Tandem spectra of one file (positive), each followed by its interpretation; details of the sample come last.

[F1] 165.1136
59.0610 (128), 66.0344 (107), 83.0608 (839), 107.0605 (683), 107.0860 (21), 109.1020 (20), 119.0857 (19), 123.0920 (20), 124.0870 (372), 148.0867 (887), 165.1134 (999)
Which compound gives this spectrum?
Ion formula C8H13N4+; adduct and structure open. Estimated probability 1.00. Eluted at 514 s.
Peak assignments: m/z 165.1134 precursor; m/z 148.0867 C8H10N3+ loss of NH3; m/z 124.0870 C6H10N3+ loss of C2H3N; m/z 107.0605 C6H7N2+ loss of C2H6N2; m/z 83.0608 C4H7N2+ loss of C4H6N2; m/z 66.0344 C4H4N+ loss of C4H9N3; m/z 59.0610 C2H7N2+ loss of C6H6N2

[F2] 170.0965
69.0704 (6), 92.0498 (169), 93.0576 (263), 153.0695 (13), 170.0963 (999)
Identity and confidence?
Ion formula C12H12N+; adduct and structure open. Class: Benzene and substituted derivatives. Estimated probability 1.00. Eluted at 520 s.
Peak assignments: m/z 170.0963 precursor; m/z 153.0695 C12H9+ loss of NH3; m/z 93.0576 C6H7N+•; m/z 92.0498 C6H6N+ loss of C6H6

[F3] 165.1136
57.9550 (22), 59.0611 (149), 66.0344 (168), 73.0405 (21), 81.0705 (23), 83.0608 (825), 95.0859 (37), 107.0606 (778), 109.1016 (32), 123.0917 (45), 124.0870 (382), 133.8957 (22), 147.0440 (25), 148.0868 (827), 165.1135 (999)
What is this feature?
Ion formula C8H13N4+; adduct and structure open. Estimated probability 1.00. Eluted at 492 s.
Peak assignments: m/z 165.1135 precursor; m/z 148.0868 C8H10N3+ loss of NH3; m/z 124.0870 C6H10N3+ loss of C2H3N; m/z 123.0917 C7H11N2+ loss of CH2N2; m/z 107.0606 C6H7N2+ loss of C2H6N2; m/z 83.0608 C4H7N2+ loss of C4H6N2; m/z 66.0344 C4H4N+ loss of C4H9N3; m/z 59.0611 C2H7N2+ loss of C6H6N2

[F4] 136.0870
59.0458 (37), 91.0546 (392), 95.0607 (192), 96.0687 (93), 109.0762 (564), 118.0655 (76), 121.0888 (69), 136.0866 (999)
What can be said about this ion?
Ion formula C7H10N3+; adduct and structure open. Estimated probability 1.00. Eluted at 537 s.
Peak assignments: m/z 136.0866 precursor; m/z 109.0762 C6H9N2+ loss of HCN; m/z 95.0607 C5H7N2+ loss of C2H3N

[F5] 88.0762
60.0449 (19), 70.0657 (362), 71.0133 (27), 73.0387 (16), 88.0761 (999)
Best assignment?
Likely formula C4H9NO ([M+H]+, ion C4H10NO+). Estimated probability 0.97. Eluted at 513 s.
Candidates for C4H9NO [M+H]+, with the chance of each: 2-(1-Aziridinyl)ethanol, OCCN1CC1, p=0.32; pyrrolidin-3-ol, OC1CCNC1, p=0.06; 3-aminobutan-2-one, CC(=O)C(C)N, p=0.05; not listed, p=0.57
Peak assignments: m/z 88.0761 precursor; m/z 70.0657 C4H8N+ loss of H2O; m/z 60.0449 C2H6NO+ loss of C2H4

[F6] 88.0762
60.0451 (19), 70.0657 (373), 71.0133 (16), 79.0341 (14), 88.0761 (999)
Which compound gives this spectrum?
Likely formula C4H9NO ([M+H]+, ion C4H10NO+). Estimated probability 0.96. Eluted at 475 s.
Candidates for C4H9NO [M+H]+, with the chance of each: 2-(1-Aziridinyl)ethanol, OCCN1CC1, p=0.32; pyrrolidin-3-ol, OC1CCNC1, p=0.06; 3-aminobutan-2-one, CC(=O)C(C)N, p=0.05; not listed, p=0.57
Peak assignments: m/z 88.0761 precursor; m/z 70.0657 C4H8N+ loss of H2O; m/z 60.0451 C2H6NO+ loss of C2H4

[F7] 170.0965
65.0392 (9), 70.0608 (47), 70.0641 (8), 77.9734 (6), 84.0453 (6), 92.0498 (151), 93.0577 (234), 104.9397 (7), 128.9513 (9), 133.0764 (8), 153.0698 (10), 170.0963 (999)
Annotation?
Ion formula C12H12N+; adduct and structure open. Class: Benzene and substituted derivatives. Estimated probability 1.00. Eluted at 498 s.
Peak assignments: m/z 170.0963 precursor; m/z 153.0698 C12H9+ loss of NH3; m/z 93.0577 C6H7N+•; m/z 92.0498 C6H6N+ loss of C6H6

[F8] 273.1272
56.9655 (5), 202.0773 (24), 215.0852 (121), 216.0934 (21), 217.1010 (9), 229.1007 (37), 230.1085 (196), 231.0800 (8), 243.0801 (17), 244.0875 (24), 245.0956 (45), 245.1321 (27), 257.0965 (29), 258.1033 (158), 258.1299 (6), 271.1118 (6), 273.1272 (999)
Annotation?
Ion formula probably C20H17O+. Estimated probability 0.81. Eluted at 466 s.
Peak assignments: m/z 273.1272 precursor; m/z 258.1033 C19H14O+•; m/z 257.0965 C19H13O+ loss of CH4; m/z 245.1321 C19H17+ loss of CO; m/z 245.0956 C18H13O+ loss of C2H4; m/z 244.0875 C18H12O+•; m/z 243.0801 C18H11O+ loss of C2H6; m/z 230.1085 C18H14+•; m/z 229.1007 C18H13+ loss of C2H4O; m/z 217.1010 C17H13+ loss of C3H4O; m/z 216.0934 C17H12+•; m/z 215.0852 C17H11+ loss of C3H6O; m/z 202.0773 C16H10+•

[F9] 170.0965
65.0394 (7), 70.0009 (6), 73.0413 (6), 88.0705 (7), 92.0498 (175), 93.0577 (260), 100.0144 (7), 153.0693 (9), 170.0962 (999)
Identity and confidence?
Ion formula C12H12N+; adduct and structure open. Class: Benzene and substituted derivatives. Estimated probability 1.00. Eluted at 509 s.
Peak assignments: m/z 170.0962 precursor; m/z 93.0577 C6H7N+•; m/z 92.0498 C6H6N+ loss of C6H6

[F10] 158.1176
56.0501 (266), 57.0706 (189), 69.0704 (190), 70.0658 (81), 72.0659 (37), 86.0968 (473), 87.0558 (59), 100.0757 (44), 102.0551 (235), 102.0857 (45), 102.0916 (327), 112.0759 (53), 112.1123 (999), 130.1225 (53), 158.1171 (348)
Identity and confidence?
Likely formula C8H15NO2 ([M+H]+, ion C8H16NO2+). Estimated probability 0.86. Eluted at 524 s.
Candidates for C8H15NO2 [M+H]+, with the chance of each: 2-(ethenylamino)-4-methylpentanoic acid, C=CNC(CC(C)C)C(=O)O, p=0.13; 2-methyl-4-(2-methylpropyl)-1,3-oxazolidin-5-one, CC(C)CC1NC(C)OC1=O, p=0.04; not listed, p=0.83
Peak assignments: m/z 158.1171 precursor; m/z 130.1225 C7H16NO+ loss of CO; m/z 112.1123 C7H14N+ loss of CH2O2; m/z 112.0759 C6H10NO+ loss of C2H6O; m/z 102.0916 C5H12NO+ loss of C3H4O; m/z 102.0551 C4H8NO2+ loss of C4H8; m/z 100.0757 C5H10NO+ loss of C3H6O; m/z 86.0968 C5H12N+ loss of C3H4O2; m/z 70.0658 C4H8N+ loss of C4H8O2; m/z 69.0704 C5H9+ loss of C3H7NO2; m/z 57.0706 C4H9+ loss of C4H7NO2; m/z 56.0501 C3H6N+ loss of C5H10O2

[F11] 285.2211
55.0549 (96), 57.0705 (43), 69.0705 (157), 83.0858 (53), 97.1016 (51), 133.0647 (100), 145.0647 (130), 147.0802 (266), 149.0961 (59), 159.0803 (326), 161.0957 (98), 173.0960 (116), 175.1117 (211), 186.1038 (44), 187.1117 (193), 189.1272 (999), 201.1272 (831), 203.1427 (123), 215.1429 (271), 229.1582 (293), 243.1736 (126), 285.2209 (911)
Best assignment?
Ion formula C20H29O+; adduct and structure open. Class: Prenol lipids. Estimated probability 1.00. Eluted at 527 s.
Peak assignments: m/z 285.2209 precursor; m/z 243.1736 C17H23O+ loss of C3H6; m/z 229.1582 C16H21O+ loss of C4H8; m/z 215.1429 C15H19O+ loss of C5H10; m/z 203.1427 C14H19O+ loss of C6H10; m/z 201.1272 C14H17O+ loss of C6H12; m/z 189.1272 C13H17O+ loss of C7H12; m/z 187.1117 C13H15O+ loss of C7H14; m/z 175.1117 C12H15O+ loss of C8H14; m/z 173.0960 C12H13O+ loss of C8H16; m/z 161.0957 C11H13O+ loss of C9H16; m/z 159.0803 C11H11O+ loss of C9H18; m/z 149.0961 C10H13O+ loss of C10H16; m/z 147.0802 C10H11O+ loss of C10H18; m/z 145.0647 C10H9O+ loss of C10H20; m/z 133.0647 C9H9O+ loss of C11H20; m/z 97.1016 C7H13+ loss of C13H16O; m/z 83.0858 C6H11+; m/z 69.0705 C5H9+; m/z 57.0705 C4H9+; m/z 55.0549 C4H7+

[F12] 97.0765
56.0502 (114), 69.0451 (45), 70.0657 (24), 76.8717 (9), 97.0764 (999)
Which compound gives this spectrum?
Ion formula C5H9N2+; adduct and structure open. Class: Azoles. Estimated probability 1.00. Eluted at 510 s.
Peak assignments: m/z 97.0764 precursor; m/z 70.0657 C4H8N+ loss of HCN; m/z 69.0451 C3H5N2+ loss of C2H4; m/z 56.0502 C3H6N+ loss of C2H3N

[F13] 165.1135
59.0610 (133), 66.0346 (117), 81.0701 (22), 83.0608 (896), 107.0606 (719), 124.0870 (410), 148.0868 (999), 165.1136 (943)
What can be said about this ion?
Ion formula C8H13N4+; adduct and structure open. Estimated probability 1.00. Eluted at 525 s.
Peak assignments: m/z 165.1136 precursor; m/z 148.0868 C8H10N3+ loss of NH3; m/z 124.0870 C6H10N3+ loss of C2H3N; m/z 107.0606 C6H7N2+ loss of C2H6N2; m/z 83.0608 C4H7N2+ loss of C4H6N2; m/z 66.0346 C4H4N+ loss of C4H9N3; m/z 59.0610 C2H7N2+ loss of C6H6N2

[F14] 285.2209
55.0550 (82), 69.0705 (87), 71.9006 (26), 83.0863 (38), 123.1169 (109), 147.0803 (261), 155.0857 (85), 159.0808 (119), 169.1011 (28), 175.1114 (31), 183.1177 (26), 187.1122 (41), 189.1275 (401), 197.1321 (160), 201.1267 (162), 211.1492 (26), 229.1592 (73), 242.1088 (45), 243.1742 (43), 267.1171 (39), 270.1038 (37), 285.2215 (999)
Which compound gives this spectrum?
Ion formula C20H29O+; adduct and structure open. Class: Prenol lipids. Estimated probability 1.00. Eluted at 474 s.
Peak assignments: m/z 285.2215 precursor; m/z 243.1742 C17H23O+ loss of C3H6; m/z 229.1592 C16H21O+ loss of C4H8; m/z 211.1492 C16H19+ loss of C4H10O; m/z 201.1267 C14H17O+ loss of C6H12; m/z 197.1321 C15H17+ loss of C5H12O; m/z 189.1275 C13H17O+ loss of C7H12; m/z 187.1122 C13H15O+ loss of C7H14; m/z 183.1177 C14H15+ loss of C6H14O; m/z 175.1114 C12H15O+ loss of C8H14; m/z 169.1011 C13H13+ loss of C7H16O; m/z 159.0808 C11H11O+ loss of C9H18; m/z 155.0857 C12H11+ loss of C8H18O; m/z 147.0803 C10H11O+ loss of C10H18; m/z 123.1169 C9H15+ loss of C11H14O; m/z 83.0863 C6H11+; m/z 69.0705 C5H9+; m/z 55.0550 C4H7+

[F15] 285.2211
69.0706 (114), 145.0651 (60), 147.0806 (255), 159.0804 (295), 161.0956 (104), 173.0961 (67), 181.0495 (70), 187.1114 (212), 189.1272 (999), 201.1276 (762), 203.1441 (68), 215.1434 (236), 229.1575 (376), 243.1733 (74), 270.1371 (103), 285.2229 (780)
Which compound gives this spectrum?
Ion formula C20H29O+; adduct and structure open. Class: Prenol lipids. Estimated probability 1.00. Eluted at 517 s.
Peak assignments: m/z 285.2229 precursor; m/z 215.1434 C15H19O+ loss of C5H10; m/z 203.1441 C14H19O+ loss of C6H10; m/z 201.1276 C14H17O+ loss of C6H12; m/z 189.1272 C13H17O+ loss of C7H12; m/z 187.1114 C13H15O+ loss of C7H14; m/z 173.0961 C12H13O+ loss of C8H16; m/z 161.0956 C11H13O+ loss of C9H16; m/z 159.0804 C11H11O+ loss of C9H18; m/z 147.0806 C10H11O+ loss of C10H18; m/z 145.0651 C10H9O+ loss of C10H20; m/z 69.0706 C5H9+

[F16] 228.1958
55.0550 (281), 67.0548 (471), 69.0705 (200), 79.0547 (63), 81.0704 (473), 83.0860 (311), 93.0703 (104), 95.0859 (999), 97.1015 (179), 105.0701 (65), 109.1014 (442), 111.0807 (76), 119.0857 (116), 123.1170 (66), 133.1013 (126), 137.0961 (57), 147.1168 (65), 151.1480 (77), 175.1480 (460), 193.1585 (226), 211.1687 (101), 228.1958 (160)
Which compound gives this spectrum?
Ion formula C13H26NO2+; adduct and structure open. Estimated probability 1.00. Eluted at 504 s.
Peak assignments: m/z 228.1958 precursor; m/z 211.1687 C13H23O2+ loss of NH3; m/z 193.1585 C13H21O+ loss of H2O + NH3; m/z 175.1480 C13H19+ loss of 2 H2O + NH3; m/z 151.1480 C11H19+ loss of C2H7NO2; m/z 147.1168 C11H15+ loss of C2H11NO2; m/z 133.1013 C10H13+ loss of C3H13NO2; m/z 123.1170 C9H15+ loss of C4H11NO2; m/z 119.0857 C9H11+ loss of C4H15NO2; m/z 111.0807 C7H11O+ loss of C6H15NO; m/z 109.1014 C8H13+ loss of C5H13NO2; m/z 105.0701 C8H9+ loss of C5H17NO2; m/z 97.1015 C7H13+ loss of C6H13NO2; m/z 95.0859 C7H11+ loss of C6H15NO2; m/z 93.0703 C7H9+ loss of C6H17NO2; m/z 83.0860 C6H11+ loss of C7H15NO2; m/z 81.0704 C6H9+ loss of C7H17NO2; m/z 79.0547 C6H7+ loss of C7H19NO2; m/z 69.0705 C5H9+ loss of C8H17NO2; m/z 67.0548 C5H7+ loss of C8H19NO2; m/z 55.0550 C4H7+ loss of C9H19NO2

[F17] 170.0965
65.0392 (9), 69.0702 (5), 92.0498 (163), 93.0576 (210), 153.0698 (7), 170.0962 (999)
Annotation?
Ion formula C12H12N+; adduct and structure open. Class: Benzene and substituted derivatives. Estimated probability 1.00. Eluted at 530 s.
Peak assignments: m/z 170.0962 precursor; m/z 93.0576 C6H7N+•; m/z 92.0498 C6H6N+ loss of C6H6; m/z 65.0392 C5H5+ loss of C7H7N

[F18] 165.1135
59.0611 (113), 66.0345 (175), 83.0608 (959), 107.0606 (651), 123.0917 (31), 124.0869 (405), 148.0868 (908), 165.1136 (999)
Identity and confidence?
Ion formula C8H13N4+; adduct and structure open. Estimated probability 1.00. Eluted at 535 s.
Peak assignments: m/z 165.1136 precursor; m/z 148.0868 C8H10N3+ loss of NH3; m/z 124.0869 C6H10N3+ loss of C2H3N; m/z 107.0606 C6H7N2+ loss of C2H6N2; m/z 83.0608 C4H7N2+ loss of C4H6N2; m/z 66.0345 C4H4N+ loss of C4H9N3; m/z 59.0611 C2H7N2+ loss of C6H6N2

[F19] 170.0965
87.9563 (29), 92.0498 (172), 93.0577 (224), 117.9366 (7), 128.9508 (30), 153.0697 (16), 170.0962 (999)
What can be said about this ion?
Ion formula C12H12N+; adduct and structure open. Class: Benzene and substituted derivatives. Estimated probability 1.00. Eluted at 476 s.
Peak assignments: m/z 170.0962 precursor; m/z 153.0697 C12H9+ loss of NH3; m/z 93.0577 C6H7N+•; m/z 92.0498 C6H6N+ loss of C6H6

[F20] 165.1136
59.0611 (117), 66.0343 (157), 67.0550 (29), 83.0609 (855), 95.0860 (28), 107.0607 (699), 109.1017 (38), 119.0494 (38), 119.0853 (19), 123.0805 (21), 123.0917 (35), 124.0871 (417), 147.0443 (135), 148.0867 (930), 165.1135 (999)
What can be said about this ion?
Ion formula C8H13N4+; adduct and structure open. Estimated probability 1.00. Eluted at 504 s.
Peak assignments: m/z 165.1135 precursor; m/z 148.0867 C8H10N3+ loss of NH3; m/z 124.0871 C6H10N3+ loss of C2H3N; m/z 107.0607 C6H7N2+ loss of C2H6N2; m/z 83.0609 C4H7N2+ loss of C4H6N2; m/z 66.0343 C4H4N+ loss of C4H9N3; m/z 59.0611 C2H7N2+ loss of C6H6N2

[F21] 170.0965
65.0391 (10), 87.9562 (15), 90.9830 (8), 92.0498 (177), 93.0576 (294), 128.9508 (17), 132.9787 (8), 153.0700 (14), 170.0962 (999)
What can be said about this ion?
Ion formula C12H12N+; adduct and structure open. Class: Benzene and substituted derivatives. Estimated probability 1.00. Eluted at 486 s.
Peak assignments: m/z 170.0962 precursor; m/z 153.0700 C12H9+ loss of NH3; m/z 93.0576 C6H7N+•; m/z 92.0498 C6H6N+ loss of C6H6

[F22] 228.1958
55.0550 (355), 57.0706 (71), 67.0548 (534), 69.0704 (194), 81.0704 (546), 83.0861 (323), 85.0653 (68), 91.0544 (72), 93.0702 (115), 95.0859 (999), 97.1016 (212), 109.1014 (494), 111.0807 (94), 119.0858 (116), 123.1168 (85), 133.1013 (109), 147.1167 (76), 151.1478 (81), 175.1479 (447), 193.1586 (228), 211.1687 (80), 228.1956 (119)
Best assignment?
Ion formula C13H26NO2+; adduct and structure open. Estimated probability 1.00. Eluted at 493 s.
Peak assignments: m/z 228.1956 precursor; m/z 211.1687 C13H23O2+ loss of NH3; m/z 193.1586 C13H21O+ loss of H2O + NH3; m/z 175.1479 C13H19+ loss of 2 H2O + NH3; m/z 151.1478 C11H19+ loss of C2H7NO2; m/z 147.1167 C11H15+ loss of C2H11NO2; m/z 133.1013 C10H13+ loss of C3H13NO2; m/z 123.1168 C9H15+ loss of C4H11NO2; m/z 119.0858 C9H11+ loss of C4H15NO2; m/z 111.0807 C7H11O+ loss of C6H15NO; m/z 109.1014 C8H13+ loss of C5H13NO2; m/z 97.1016 C7H13+ loss of C6H13NO2; m/z 95.0859 C7H11+ loss of C6H15NO2; m/z 93.0702 C7H9+ loss of C6H17NO2; m/z 91.0544 C7H7+ loss of C6H19NO2; m/z 85.0653 C5H9O+ loss of C8H17NO; m/z 83.0861 C6H11+ loss of C7H15NO2; m/z 81.0704 C6H9+ loss of C7H17NO2; m/z 69.0704 C5H9+ loss of C8H17NO2; m/z 67.0548 C5H7+ loss of C8H19NO2; m/z 57.0706 C4H9+ loss of C9H17NO2; m/z 55.0550 C4H7+ loss of C9H19NO2

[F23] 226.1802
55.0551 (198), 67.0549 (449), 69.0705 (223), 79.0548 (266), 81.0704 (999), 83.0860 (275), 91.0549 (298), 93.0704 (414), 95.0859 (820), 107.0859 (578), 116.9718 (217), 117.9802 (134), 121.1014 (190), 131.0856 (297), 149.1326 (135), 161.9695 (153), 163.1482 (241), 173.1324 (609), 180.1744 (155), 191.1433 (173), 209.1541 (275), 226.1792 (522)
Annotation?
Ion formula C13H24NO2+; adduct and structure open. Estimated probability 1.00. Eluted at 504 s.
Peak assignments: m/z 226.1792 precursor; m/z 209.1541 C13H21O2+ loss of NH3; m/z 191.1433 C13H19O+ loss of H2O + NH3; m/z 180.1744 C12H22N+ loss of CH2O2; m/z 173.1324 C13H17+ loss of 2 H2O + NH3; m/z 163.1482 C12H19+ loss of CH5NO2; m/z 149.1326 C11H17+ loss of C2H7NO2; m/z 131.0856 C10H11+ loss of C3H13NO2; m/z 121.1014 C9H13+ loss of C4H11NO2; m/z 107.0859 C8H11+ loss of C5H13NO2; m/z 95.0859 C7H11+ loss of C6H13NO2; m/z 93.0704 C7H9+ loss of C6H15NO2; m/z 91.0549 C7H7+ loss of C6H17NO2; m/z 83.0860 C6H11+ loss of C7H13NO2; m/z 81.0704 C6H9+ loss of C7H15NO2; m/z 79.0548 C6H7+ loss of C7H17NO2; m/z 69.0705 C5H9+ loss of C8H15NO2; m/z 67.0549 C5H7+ loss of C8H17NO2; m/z 55.0551 C4H7+ loss of C9H17NO2

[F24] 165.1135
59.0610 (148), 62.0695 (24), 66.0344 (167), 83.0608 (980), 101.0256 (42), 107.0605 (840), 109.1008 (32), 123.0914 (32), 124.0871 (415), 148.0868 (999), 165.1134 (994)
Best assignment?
Ion formula C8H13N4+; adduct and structure open. Estimated probability 1.00. Eluted at 470 s.
Peak assignments: m/z 165.1134 precursor; m/z 148.0868 C8H10N3+ loss of NH3; m/z 124.0871 C6H10N3+ loss of C2H3N; m/z 107.0605 C6H7N2+ loss of C2H6N2; m/z 83.0608 C4H7N2+ loss of C4H6N2; m/z 66.0344 C4H4N+ loss of C4H9N3; m/z 59.0610 C2H7N2+ loss of C6H6N2

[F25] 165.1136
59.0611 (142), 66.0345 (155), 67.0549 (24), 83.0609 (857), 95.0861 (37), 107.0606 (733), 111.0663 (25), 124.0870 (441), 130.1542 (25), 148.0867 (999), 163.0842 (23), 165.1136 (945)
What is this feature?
Ion formula C8H13N4+; adduct and structure open. Estimated probability 1.00. Eluted at 482 s.
Peak assignments: m/z 165.1136 precursor; m/z 148.0867 C8H10N3+ loss of NH3; m/z 124.0870 C6H10N3+ loss of C2H3N; m/z 107.0606 C6H7N2+ loss of C2H6N2; m/z 83.0609 C4H7N2+ loss of C4H6N2; m/z 66.0345 C4H4N+ loss of C4H9N3; m/z 59.0611 C2H7N2+ loss of C6H6N2

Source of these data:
Instrument: Q Exactive Plus
Method: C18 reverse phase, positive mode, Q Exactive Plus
Material: backyard soil
Extract: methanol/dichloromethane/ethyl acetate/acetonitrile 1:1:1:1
State: OK
Setting: city: Oklahoma City
Project: Universtiy of Oklahoma USA soils 2019
